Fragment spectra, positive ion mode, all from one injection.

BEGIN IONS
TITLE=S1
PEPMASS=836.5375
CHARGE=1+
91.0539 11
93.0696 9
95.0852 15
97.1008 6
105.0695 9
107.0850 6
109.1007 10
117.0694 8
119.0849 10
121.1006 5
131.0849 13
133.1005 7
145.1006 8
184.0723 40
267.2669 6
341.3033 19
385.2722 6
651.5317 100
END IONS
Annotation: Level 3: PS 40:6 | C46H78NO10P | [M+H]+. It comes off at 43.5 min.
Peaks:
91.0539 C7H7+
93.0696 C7H9+
95.0852 C7H11+
97.1008 C7H13+
105.0695 C8H9+
107.0850 C8H11+
109.1007 C8H13+
117.0694 C9H9+
119.0849 C9H11+
121.1006 C9H13+
131.0849 C10H11+
133.1005 C10H13+
145.1006 C11H13+
267.2669 C18H35O+
341.3033 C21H41O3+
385.2722 C25H37O3+

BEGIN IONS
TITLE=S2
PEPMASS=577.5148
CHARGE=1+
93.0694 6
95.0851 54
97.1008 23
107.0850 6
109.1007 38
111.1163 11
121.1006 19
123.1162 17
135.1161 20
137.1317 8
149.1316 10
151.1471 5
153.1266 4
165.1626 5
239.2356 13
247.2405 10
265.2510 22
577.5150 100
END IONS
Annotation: Composition C37H69O4+; not identified further. Class: Glycerolipids. It comes off at 43.9 min.
Peaks:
93.0694 C7H9+
95.0851 C7H11+
97.1008 C7H13+
107.0850 C8H11+
109.1007 C8H13+
111.1163 C8H15+
121.1006 C9H13+
123.1162 C9H15+
135.1161 C10H15+
137.1317 C10H17+
149.1316 C11H17+
151.1471 C11H19+
153.1266 C10H17O+
165.1626 C12H21+
239.2356 C16H31O+
247.2405 C18H31+
265.2510 C18H33O+
577.5150 C37H69O4+ precursor

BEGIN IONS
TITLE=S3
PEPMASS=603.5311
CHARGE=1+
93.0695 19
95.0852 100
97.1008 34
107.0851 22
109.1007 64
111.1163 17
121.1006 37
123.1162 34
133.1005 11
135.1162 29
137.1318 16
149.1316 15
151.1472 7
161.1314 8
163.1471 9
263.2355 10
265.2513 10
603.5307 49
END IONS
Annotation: Likely formula C39H72O5 ([M+H-H2O]+, ion C39H71O4+). Class: Glycerolipids. It comes off at 44.2 min.
Peaks:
93.0695 C7H9+
95.0852 C7H11+
97.1008 C7H13+
107.0851 C8H11+
109.1007 C8H13+
111.1163 C8H15+
121.1006 C9H13+
123.1162 C9H15+
133.1005 C10H13+
135.1162 C10H15+
137.1318 C10H17+
149.1316 C11H17+
151.1472 C11H19+
161.1314 C12H17+
163.1471 C12H19+
263.2355 C18H31O+
265.2513 C18H33O+
603.5307 C39H71O4+ precursor

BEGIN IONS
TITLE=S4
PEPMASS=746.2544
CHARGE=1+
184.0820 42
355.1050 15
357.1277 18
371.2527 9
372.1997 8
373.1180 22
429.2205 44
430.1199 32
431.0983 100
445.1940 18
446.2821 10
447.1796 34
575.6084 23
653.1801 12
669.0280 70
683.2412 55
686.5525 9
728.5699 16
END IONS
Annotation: Unknown. It comes off at 44.3 min.

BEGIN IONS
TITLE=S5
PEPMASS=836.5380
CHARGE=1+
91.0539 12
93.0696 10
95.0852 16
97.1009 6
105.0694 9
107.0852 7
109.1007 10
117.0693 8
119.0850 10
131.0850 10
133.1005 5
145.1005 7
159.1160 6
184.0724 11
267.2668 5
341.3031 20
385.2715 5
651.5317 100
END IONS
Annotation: PS 40:6, C46H78NO10P, [M+H]+; phosphatidylserine by its class-specific fragments. Sum composition; the individual chains are not resolved. It comes off at 44.4 min.
Peaks:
91.0539 C7H7+
93.0696 C7H9+
95.0852 C7H11+
97.1009 C7H13+
105.0694 C8H9+
107.0852 C8H11+
109.1007 C8H13+
117.0693 C9H9+
119.0850 C9H11+
131.0850 C10H11+
133.1005 C10H13+
145.1005 C11H13+
159.1160 C12H15+
267.2668 C18H35O+
341.3031 C21H41O3+
385.2715 C25H37O3+

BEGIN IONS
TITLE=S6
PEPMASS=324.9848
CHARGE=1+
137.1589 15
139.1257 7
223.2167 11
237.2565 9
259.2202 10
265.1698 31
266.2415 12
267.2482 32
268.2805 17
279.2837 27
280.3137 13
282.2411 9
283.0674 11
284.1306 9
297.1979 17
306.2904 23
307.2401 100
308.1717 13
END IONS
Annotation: Unassigned. It comes off at 44.7 min.

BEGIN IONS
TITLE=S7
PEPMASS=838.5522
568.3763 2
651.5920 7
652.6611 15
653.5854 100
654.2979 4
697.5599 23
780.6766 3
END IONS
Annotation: Unknown. It comes off at 44.8 min.

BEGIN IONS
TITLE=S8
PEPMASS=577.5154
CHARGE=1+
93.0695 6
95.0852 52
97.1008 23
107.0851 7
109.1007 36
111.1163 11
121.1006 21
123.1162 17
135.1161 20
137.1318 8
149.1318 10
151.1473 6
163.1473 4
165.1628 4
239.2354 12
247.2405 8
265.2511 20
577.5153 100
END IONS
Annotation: Composition C37H69O4+; not identified further. Class: Glycerolipids. It comes off at 45.0 min.
Peaks:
93.0695 C7H9+
95.0852 C7H11+
97.1008 C7H13+
107.0851 C8H11+
109.1007 C8H13+
111.1163 C8H15+
121.1006 C9H13+
123.1162 C9H15+
135.1161 C10H15+
137.1318 C10H17+
149.1318 C11H17+
151.1473 C11H19+
163.1473 C12H19+
165.1628 C12H21+
239.2354 C16H31O+
247.2405 C18H31+
265.2511 C18H33O+
577.5153 C37H69O4+ precursor

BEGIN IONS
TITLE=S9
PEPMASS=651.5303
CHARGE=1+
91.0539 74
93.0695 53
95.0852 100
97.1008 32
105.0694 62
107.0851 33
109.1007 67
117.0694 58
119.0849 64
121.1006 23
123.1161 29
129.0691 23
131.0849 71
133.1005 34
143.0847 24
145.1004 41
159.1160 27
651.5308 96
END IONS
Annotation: Likely formula C43H72O5 ([M+H-H2O]+, ion C43H71O4+). Class: Glycerolipids. It comes off at 45.1 min.
Peaks:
91.0539 C7H7+
93.0695 C7H9+
95.0852 C7H11+
97.1008 C7H13+
105.0694 C8H9+
107.0851 C8H11+
109.1007 C8H13+
117.0694 C9H9+
119.0849 C9H11+
121.1006 C9H13+
123.1161 C9H15+
129.0691 C10H9+
131.0849 C10H11+
133.1005 C10H13+
143.0847 C11H11+
145.1004 C11H13+
159.1160 C12H15+
651.5308 C43H71O4+ precursor

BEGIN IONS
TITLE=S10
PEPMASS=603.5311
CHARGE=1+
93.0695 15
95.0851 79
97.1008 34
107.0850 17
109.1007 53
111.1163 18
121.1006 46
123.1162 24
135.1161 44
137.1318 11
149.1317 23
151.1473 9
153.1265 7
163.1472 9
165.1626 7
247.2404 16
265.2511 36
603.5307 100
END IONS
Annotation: Likely formula C39H72O5 ([M+H-H2O]+, ion C39H71O4+). Class: Glycerolipids. It comes off at 45.2 min.
Peaks:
93.0695 C7H9+
95.0851 C7H11+
97.1008 C7H13+
107.0850 C8H11+
109.1007 C8H13+
111.1163 C8H15+
121.1006 C9H13+
123.1162 C9H15+
135.1161 C10H15+
137.1318 C10H17+
149.1317 C11H17+
151.1473 C11H19+
153.1265 C10H17O+
163.1472 C12H19+
165.1626 C12H21+
247.2404 C18H31+
265.2511 C18H33O+
603.5307 C39H71O4+ precursor

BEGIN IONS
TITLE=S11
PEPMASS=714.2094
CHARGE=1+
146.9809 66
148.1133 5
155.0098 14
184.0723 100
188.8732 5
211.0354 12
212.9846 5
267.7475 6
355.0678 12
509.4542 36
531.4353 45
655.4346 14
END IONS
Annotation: Not annotated. It comes off at 45.3 min.

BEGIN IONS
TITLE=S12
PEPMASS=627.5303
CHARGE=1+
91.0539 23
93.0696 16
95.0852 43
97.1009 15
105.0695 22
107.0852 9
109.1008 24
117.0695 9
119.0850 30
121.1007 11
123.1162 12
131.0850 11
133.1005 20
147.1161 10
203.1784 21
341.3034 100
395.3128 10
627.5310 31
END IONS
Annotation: Likely formula C41H72O5 ([M+H-H2O]+, ion C41H71O4+). Class: Glycerolipids. It comes off at 45.3 min.
Peaks:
91.0539 C7H7+
93.0696 C7H9+
95.0852 C7H11+
97.1009 C7H13+
105.0695 C8H9+
107.0852 C8H11+
109.1008 C8H13+
117.0695 C9H9+
119.0850 C9H11+
121.1007 C9H13+
123.1162 C9H15+
131.0850 C10H11+
133.1005 C10H13+
147.1161 C11H15+
203.1784 C15H23+
341.3034 C21H41O3+
395.3128 C24H43O4+
627.5310 C41H71O4+ precursor

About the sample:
Organism: Mus musculus
MS platform: LTQ Orbitrap Velos Pro
Material: lung
Time: 7 days
Method: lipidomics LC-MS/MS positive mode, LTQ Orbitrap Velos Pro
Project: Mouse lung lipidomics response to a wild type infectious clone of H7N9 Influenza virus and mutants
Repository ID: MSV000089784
